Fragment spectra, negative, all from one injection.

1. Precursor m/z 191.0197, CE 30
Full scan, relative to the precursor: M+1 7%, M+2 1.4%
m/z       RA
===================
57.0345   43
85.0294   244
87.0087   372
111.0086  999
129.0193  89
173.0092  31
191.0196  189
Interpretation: Citric acid, C6H8O7, [M-H]-, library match (level 2). SMILES O=C(O)CC(O)(CC(=O)O)C(=O)O. (Organic acids and derivatives / Carboxylic acids and derivatives). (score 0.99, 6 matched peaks). Observed at 0.9 min.
Peaks: m/z 191.0196 precursor | m/z 173.0092 C6H5O6- loss of H2O | m/z 129.0193 C5H5O4- loss of CH2O3 | m/z 111.0086 C5H3O3- loss of CH4O4 | m/z 87.0087 C3H3O3- | m/z 85.0294 C4H5O2- | m/z 57.0345 C3H5O-

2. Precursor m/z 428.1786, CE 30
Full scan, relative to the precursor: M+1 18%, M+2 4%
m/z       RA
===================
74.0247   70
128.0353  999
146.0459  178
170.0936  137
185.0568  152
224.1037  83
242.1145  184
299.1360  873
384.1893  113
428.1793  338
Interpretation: The ion is C17H26N5O8-. Likely class: Polypeptides. Observed at 1.1 min.
Peaks: m/z 428.1793 precursor | m/z 384.1893 C16H26N5O6- loss of CO2 | m/z 299.1360 C12H19N4O5- | m/z 242.1145 C10H16N3O4- | m/z 224.1037 C10H14N3O3- | m/z 185.0568 C7H9N2O4- | m/z 170.0936 C7H12N3O2- | m/z 146.0459 C5H8NO4- | m/z 128.0353 C5H6NO3- | m/z 74.0247 C2H4NO2-

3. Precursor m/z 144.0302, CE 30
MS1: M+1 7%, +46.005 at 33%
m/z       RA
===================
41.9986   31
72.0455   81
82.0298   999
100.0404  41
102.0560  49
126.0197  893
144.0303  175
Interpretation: The ion is C5H6NO4-. Observed at 0.7 min.
Peaks: m/z 144.0303 precursor | m/z 126.0197 C5H4NO3- loss of H2O | m/z 100.0404 C4H6NO2- loss of CO2 | m/z 82.0298 C4H4NO- loss of CH2O3 | m/z 72.0455 C3H6NO- loss of C2O3

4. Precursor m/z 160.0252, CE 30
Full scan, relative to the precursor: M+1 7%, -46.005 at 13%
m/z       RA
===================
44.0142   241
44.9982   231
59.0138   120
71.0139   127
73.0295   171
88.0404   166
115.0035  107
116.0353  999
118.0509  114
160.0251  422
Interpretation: The ion is C5H6NO5-. Likely class: Carboxylic acids and derivatives. Observed at 0.9 min.
Peaks: m/z 160.0251 precursor | m/z 116.0353 C4H6NO3- loss of CO2 | m/z 115.0035 C4H3O4- loss of CH3NO | m/z 88.0404 C3H6NO2- loss of C2O3 | m/z 73.0295 C3H5O2- loss of C2HNO3 | m/z 71.0139 C3H3O2- loss of C2H3NO3 | m/z 59.0138 C2H3O2- | m/z 44.9982 CHO2- | m/z 44.0142 CH2NO-

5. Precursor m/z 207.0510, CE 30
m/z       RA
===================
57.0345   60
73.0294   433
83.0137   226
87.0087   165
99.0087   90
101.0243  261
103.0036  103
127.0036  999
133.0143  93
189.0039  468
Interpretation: The ion is C7H11O7-. Observed at 0.7 min.
Peaks: m/z 133.0143 C4H5O5- loss of C3H6O2 | m/z 127.0036 C5H3O4- loss of C2H8O3 | m/z 103.0036 C3H3O4- | m/z 101.0243 C4H5O3- | m/z 99.0087 C4H3O3- | m/z 87.0087 C3H3O3- | m/z 83.0137 C4H3O2- | m/z 73.0294 C3H5O2- | m/z 57.0345 C3H5O-

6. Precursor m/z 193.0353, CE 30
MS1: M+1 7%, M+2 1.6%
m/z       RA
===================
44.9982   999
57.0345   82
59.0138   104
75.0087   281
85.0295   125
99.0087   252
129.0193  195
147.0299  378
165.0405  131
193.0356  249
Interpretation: The ion is C6H9O7-. Observed at 0.7 min.
Peaks: m/z 193.0356 precursor | m/z 165.0405 C5H9O6- loss of CO | m/z 147.0299 C5H7O5- loss of CH2O2 | m/z 129.0193 C5H5O4- loss of CH2O2 + H2O | m/z 99.0087 C4H3O3- loss of C2H6O4 | m/z 85.0295 C4H5O2- | m/z 75.0087 C2H3O3- | m/z 59.0138 C2H3O2- | m/z 57.0345 C3H5O- | m/z 44.9982 CHO2-

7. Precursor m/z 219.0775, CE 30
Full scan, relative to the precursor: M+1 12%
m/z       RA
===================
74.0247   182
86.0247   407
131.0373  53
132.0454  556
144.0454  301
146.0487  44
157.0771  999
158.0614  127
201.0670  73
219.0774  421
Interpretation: The ion is C11H11N2O3-. Observed at 1.1 min.
Peaks: m/z 219.0774 precursor | m/z 201.0670 C11H9N2O2- loss of H2O | m/z 158.0614 C10H8NO- loss of CH3NO2 | m/z 157.0771 C10H9N2- loss of CH2O3 | m/z 144.0454 C9H6NO- loss of C2H5NO2 | m/z 132.0454 C8H6NO- loss of C3H5NO2 | m/z 86.0247 C3H4NO2- | m/z 74.0247 C2H4NO2-

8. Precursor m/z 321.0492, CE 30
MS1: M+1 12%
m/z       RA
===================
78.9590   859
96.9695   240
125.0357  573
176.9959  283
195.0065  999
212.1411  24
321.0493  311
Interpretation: C10H15N2O8P, seen as [M-H]-. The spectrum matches Thymidine 5'-monophosphate, Cc1cn(C2CC(O)C(COP(=O)(O)O)O2)c(=O)nc1O (MSI level 2). Belongs to Pyrimidine nucleotides. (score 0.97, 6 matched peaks). Observed at 1.0 min.
Peaks: m/z 321.0493 precursor | m/z 195.0065 C5H8O6P- from *C1CC(O)C(COP(=O)(O)O)O1 | m/z 176.9959 C5H6O5P- | m/z 125.0357 C5H5N2O2- from *n1cc(C)c(O)nc1=O | m/z 96.9695 H2O4P- dihydrogen phosphate | m/z 78.9590 O3P- metaphosphate

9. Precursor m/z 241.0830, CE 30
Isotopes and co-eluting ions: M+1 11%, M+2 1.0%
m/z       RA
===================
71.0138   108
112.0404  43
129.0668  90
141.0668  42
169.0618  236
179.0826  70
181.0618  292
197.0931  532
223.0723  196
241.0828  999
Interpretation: The ion is C10H13N2O5-. Likely class: Carboxylic acids and derivatives. Observed at 1.1 min.
Peaks: m/z 241.0828 precursor | m/z 223.0723 C10H11N2O4- loss of H2O | m/z 197.0931 C9H13N2O3- loss of CO2 | m/z 181.0618 C8H9N2O3- loss of C2H4O2 | m/z 179.0826 C9H11N2O2- loss of CH2O3 | m/z 169.0618 C7H9N2O3- loss of C3H4O2 | m/z 141.0668 C6H9N2O2- | m/z 129.0668 C5H9N2O2- | m/z 112.0404 C5H6NO2- | m/z 71.0138 C3H3O2-

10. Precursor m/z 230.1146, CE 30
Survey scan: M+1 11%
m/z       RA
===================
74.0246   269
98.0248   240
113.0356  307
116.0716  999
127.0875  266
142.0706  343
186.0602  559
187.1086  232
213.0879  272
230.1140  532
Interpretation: Ion C9H16N3O4-, likely [M-H]- of C9H17N3O4; structure open. Likely class: Carboxylic acids and derivatives. Observed at 1.1 min.
Peaks: m/z 230.1140 precursor | m/z 213.0879 C9H13N2O4- loss of NH3 | m/z 187.1086 C8H15N2O3- loss of HNCO | m/z 127.0875 C6H11N2O- | m/z 116.0716 C5H10NO2- | m/z 113.0356 C4H5N2O2- | m/z 98.0248 C4H4NO2- | m/z 74.0246 C2H4NO2-

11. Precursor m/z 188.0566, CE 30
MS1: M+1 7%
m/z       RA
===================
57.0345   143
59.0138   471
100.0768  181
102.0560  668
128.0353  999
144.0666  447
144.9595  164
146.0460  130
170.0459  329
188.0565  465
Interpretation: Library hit: N-acetyl-dl-glutamic acid; C7H11NO5; [M-H]-; CC(=O)NC(CCC(=O)O)C(=O)O. Observed at 1.0 min.
Peaks: m/z 188.0565 precursor | m/z 170.0459 C7H8NO4- loss of H2O | m/z 146.0460 C5H8NO4- loss of C2H2O | m/z 144.0666 C6H10NO3- loss of CO2 | m/z 128.0353 C5H6NO3- from *CC(NC(C)=O)C(=O)O | m/z 102.0560 C4H8NO2- loss of C3H2O3 | m/z 100.0768 C5H10NO- loss of C2O4 | m/z 59.0138 C2H3O2- acetate or sugar cross-ring ion

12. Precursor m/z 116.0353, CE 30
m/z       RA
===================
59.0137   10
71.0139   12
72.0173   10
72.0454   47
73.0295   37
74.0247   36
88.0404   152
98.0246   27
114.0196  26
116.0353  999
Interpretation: Ion C4H6NO3-, likely [M-H]- of C4H7NO3; structure open. Observed at 1.0 min.
Peaks: m/z 116.0353 precursor | m/z 98.0246 C4H4NO2- loss of H2O | m/z 88.0404 C3H6NO2- loss of CO | m/z 74.0247 C2H4NO2- loss of C2H2O | m/z 73.0295 C3H5O2- loss of HNCO | m/z 72.0454 C3H6NO- loss of CO2 | m/z 71.0139 C3H3O2- loss of CH3NO | m/z 59.0137 C2H3O2- loss of C2H3NO
Possible structures for C4H7NO3 [M-H]- (probability): N-formyl-2-hydroxypropanamide, CC(O)C(=O)NC=O, p=8% | 2-formamidopropanoic acid, CC(NC=O)C(=O)O, p=7% | other, p=85%

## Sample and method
Organism or sample type: Lacticaseibacillus casei
Mass spectrometer: Thermo Orbitrap Exploris 120
Preparation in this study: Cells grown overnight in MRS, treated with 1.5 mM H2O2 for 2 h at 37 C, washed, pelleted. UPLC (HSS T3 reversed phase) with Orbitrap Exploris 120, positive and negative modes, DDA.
Study design: Evolved and wild-type Lacticaseibacillus casei were exposed to hydrogen peroxide oxidative stress for 2 hours. Untargeted metabolomics compared the metabolic pathways of the two strains in positive and negative ion modes.
Sample metadata: material: bacterial cells; genotype: evolved strain; time: 2 hours; dose: 1.5 mM; medium: MRS; method: negative ion mode, reversed phase; treatment: hydrogen peroxide oxidative stress
Data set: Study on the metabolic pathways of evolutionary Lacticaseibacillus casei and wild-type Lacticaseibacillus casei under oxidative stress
